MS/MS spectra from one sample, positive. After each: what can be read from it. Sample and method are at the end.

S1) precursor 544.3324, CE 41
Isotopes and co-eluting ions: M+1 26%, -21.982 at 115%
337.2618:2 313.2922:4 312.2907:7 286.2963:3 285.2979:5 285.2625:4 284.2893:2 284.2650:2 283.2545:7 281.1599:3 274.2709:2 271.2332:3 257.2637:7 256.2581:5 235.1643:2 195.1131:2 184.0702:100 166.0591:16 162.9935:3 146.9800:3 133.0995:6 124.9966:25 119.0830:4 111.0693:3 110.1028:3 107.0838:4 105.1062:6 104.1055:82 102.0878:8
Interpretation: Ion formula C26H52NNaO7P+; adduct and structure open. Class: Glycerophospholipids. This ion alone may not settle the call. It comes off at 10.6 min.
Annotated peaks: 104.1055: C5H14NO+; 107.0838: C8H11+; 133.0995: C10H13+

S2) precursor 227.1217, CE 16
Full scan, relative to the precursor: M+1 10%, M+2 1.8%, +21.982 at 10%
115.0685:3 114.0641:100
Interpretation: Ion formula C8H15N6O2+; adduct and structure open. It comes off at 1.3 min.

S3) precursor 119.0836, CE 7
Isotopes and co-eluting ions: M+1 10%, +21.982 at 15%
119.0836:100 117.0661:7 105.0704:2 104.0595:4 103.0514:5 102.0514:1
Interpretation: Unknown. It comes off at 8.0 min.

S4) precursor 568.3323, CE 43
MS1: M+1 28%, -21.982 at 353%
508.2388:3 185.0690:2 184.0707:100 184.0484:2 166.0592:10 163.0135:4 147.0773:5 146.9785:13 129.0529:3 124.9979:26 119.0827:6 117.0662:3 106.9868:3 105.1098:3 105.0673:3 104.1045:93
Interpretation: Ion formula C28H52NNaO7P+; adduct and structure open. Class: Glycerophospholipids. This ion alone may not settle the call. It comes off at 9.1 min.
Annotated peaks: 147.0773: C8H12NaO+

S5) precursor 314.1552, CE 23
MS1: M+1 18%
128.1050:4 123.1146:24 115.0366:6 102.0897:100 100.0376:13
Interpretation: Ion formula C13H25NNaO6+; adduct and structure open. This ion alone may not settle the call. It comes off at 5.0 min.
Annotated peaks: 100.0376: C4H6NO2+; 102.0897: C5H12NO+; 128.1050: C7H14NO+ (C6H11NaO5 lost)

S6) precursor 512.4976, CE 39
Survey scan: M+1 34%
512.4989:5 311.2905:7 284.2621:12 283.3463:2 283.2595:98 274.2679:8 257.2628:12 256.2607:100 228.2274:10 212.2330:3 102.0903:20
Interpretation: Ion formula C32H66NO3+; adduct and structure open. It comes off at 10.6 min.
Annotated peaks: 102.0903: C5H12NO+; 256.2607: C16H34NO+; 283.2595: C18H35O2+; 311.2905: C20H39O2+; 512.4989: precursor

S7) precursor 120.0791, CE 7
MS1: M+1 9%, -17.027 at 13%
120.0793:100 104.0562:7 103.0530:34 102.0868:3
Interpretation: Ion formula C8H10N+; adduct and structure open. It comes off at 1.2 min.
Annotated peaks: 103.0530: C8H7+ (NH3 lost); 120.0793: precursor

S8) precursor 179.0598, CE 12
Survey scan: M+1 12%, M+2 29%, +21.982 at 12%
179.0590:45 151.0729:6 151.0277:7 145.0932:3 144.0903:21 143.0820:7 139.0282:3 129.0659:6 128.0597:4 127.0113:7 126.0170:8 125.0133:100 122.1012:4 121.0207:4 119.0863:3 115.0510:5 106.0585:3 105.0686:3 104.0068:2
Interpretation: Ion formula C11H12Cl+; adduct and structure open. Possibly formed in the source. It comes off at 5.5 min.
Annotated peaks: 125.0133: C7H6Cl+ (C4H6 lost); 179.0590: precursor

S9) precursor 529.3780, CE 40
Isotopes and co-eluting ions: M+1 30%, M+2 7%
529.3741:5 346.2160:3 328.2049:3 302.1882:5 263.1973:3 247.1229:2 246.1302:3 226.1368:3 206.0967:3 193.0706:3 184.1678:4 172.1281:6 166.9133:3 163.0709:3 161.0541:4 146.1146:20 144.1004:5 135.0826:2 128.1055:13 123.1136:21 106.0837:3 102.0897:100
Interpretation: Ion C28H53N2O7+, likely [M+H]+ of C28H52N2O7; structure open. It comes off at 6.2 min.
Annotated peaks: 102.0897: C5H12NO+; 128.1055: C7H14NO+; 144.1004: C7H14NO2+; 184.1678: C11H22NO+; 529.3741: precursor

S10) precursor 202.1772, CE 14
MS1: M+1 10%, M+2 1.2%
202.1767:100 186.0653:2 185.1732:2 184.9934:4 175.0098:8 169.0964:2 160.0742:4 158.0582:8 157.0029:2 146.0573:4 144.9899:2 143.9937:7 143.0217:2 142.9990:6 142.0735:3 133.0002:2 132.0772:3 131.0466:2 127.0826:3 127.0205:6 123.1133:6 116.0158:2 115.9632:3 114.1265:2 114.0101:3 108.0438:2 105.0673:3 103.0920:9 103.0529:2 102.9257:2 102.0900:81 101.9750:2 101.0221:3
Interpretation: Unknown. It comes off at 4.4 min.

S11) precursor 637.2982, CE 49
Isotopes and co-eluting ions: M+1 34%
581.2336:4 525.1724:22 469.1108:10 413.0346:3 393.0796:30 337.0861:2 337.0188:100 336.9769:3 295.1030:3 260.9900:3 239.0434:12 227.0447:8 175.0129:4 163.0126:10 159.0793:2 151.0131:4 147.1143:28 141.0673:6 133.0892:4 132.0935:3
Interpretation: Formula C23H46N6O13 ([M+Na]+), rings plus double bonds: 4. No structure assigned. It comes off at 10.0 min.
Annotated peaks: 469.1108: C11H22N6NaO13+ (C12H24 lost); 525.1724: C15H30N6NaO13+ (C8H16 lost); 581.2336: C19H38N6NaO13+ (C4H8 lost)

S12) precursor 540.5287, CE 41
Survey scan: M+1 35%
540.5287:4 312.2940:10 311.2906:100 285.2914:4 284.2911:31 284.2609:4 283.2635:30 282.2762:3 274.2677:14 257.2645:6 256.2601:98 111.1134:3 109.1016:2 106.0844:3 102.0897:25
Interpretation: Ion formula C34H70NO3+; adduct and structure open. It comes off at 10.8 min.
Annotated peaks: 102.0897: C5H12NO+; 256.2601: C16H34NO+; 284.2911: C18H38NO+; 311.2906: C20H39O2+; 540.5287: precursor

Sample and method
Species: Homo sapiens
Instrument: Agilent 6550 QTOF
Material: follicular fluid
Clinical group: unexplained infertility
Method: RPLC positive mode
This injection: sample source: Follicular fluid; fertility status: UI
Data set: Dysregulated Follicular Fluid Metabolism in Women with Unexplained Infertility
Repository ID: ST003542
